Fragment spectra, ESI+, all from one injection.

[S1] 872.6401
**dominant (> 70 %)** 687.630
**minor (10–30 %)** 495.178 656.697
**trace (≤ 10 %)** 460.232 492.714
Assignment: PS 42:2, C48H90NO10P, [M+H]+; phosphatidylserine by its class-specific fragments.
Peak formulas, by exact mass: 687.630 C45H83O4+

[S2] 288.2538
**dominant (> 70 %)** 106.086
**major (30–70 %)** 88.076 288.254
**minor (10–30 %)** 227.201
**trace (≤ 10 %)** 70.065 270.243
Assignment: C16H33NO3, seen as [M+H]+. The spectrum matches Lauryl diethanolamide, CCCCCCCCCCCC(=O)N(CCO)CCO (MSI level 2). The spectrum does not place double bonds or branches. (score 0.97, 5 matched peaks).
Peak formulas, by exact mass: 70.065 C4H8N+ | 88.076 C4H10NO+ | 106.086 C4H12NO2+ | 227.201 C14H27O2+ | 270.243 C16H32NO2+ | 288.254 C16H34NO3+ precursor

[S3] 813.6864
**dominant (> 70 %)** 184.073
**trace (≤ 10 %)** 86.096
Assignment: Likely formula C47H93N2O6P ([M+H]+, ion C47H94N2O6P+). Confidence 1.00.
Peak formulas, by exact mass: 184.073 C5H15NO4P+

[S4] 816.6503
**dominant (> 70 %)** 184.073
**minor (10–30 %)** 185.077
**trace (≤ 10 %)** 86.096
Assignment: Likely formula C46H90NO8P ([M+H]+, ion C46H91NO8P+). Confidence 1.00.
Peak formulas, by exact mass: 184.073 C5H15NO4P+

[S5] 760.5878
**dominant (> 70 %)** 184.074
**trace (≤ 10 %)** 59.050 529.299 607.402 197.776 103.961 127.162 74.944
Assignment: Fragments are those of a phosphatidylcholine. Mass fits PC 34:1, C42H82NO8P, as [M+H]+. Sum composition; the individual chains are not resolved.
Peak formulas, by exact mass: 59.050 C3H7O+ | 184.074 C5H15NO4P+

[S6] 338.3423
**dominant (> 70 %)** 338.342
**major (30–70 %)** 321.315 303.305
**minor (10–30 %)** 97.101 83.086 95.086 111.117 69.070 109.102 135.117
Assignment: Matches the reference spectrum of FA 22:1 amide: C22H43NO, ion [M+H]+.
Peak formulas, by exact mass: 69.070 C5H9+ | 83.086 C6H11+ | 95.086 C7H11+ | 97.101 C7H13+ | 109.102 C8H13+ | 111.117 C8H15+ | 135.117 C10H15+ | 303.305 C22H39+ | 321.315 C22H41O+ | 338.342 C22H44NO+ precursor

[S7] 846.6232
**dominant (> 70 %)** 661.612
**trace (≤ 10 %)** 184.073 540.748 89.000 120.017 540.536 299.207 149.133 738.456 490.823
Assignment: Fragments are those of a phosphatidylserine. Mass fits PS 40:1, C46H88NO10P, as [M+H]+.
Peak formulas, by exact mass: 149.133 C11H17+ | 540.536 C34H70NO3+ | 661.612 C43H81O4+

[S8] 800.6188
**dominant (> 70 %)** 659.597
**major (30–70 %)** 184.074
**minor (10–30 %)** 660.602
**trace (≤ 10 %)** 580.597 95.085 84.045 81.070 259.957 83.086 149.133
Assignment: Composition C45H87NO8P+; not identified further. Confidence 1.00.
Peak formulas, by exact mass: 184.074 C5H15NO4P+ | 659.597 C43H79O4+

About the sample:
Species: Homo sapiens
Mass spectrometer: Thermo Q Exactive Orbitrap
Study design: Lipidomics of prostate cancer 22Rv1 cells comparing control with two CRISPR knockouts of THEM6, a gene linked to treatment resistance and lipid homeostasis. Each cell line was extracted in three biological replicates with three technical injections each.
Strain: 22Rv1
Extract: butanol-methanol 1:1
Genotype: wild type control
Material: prostate cancer cells
Sample: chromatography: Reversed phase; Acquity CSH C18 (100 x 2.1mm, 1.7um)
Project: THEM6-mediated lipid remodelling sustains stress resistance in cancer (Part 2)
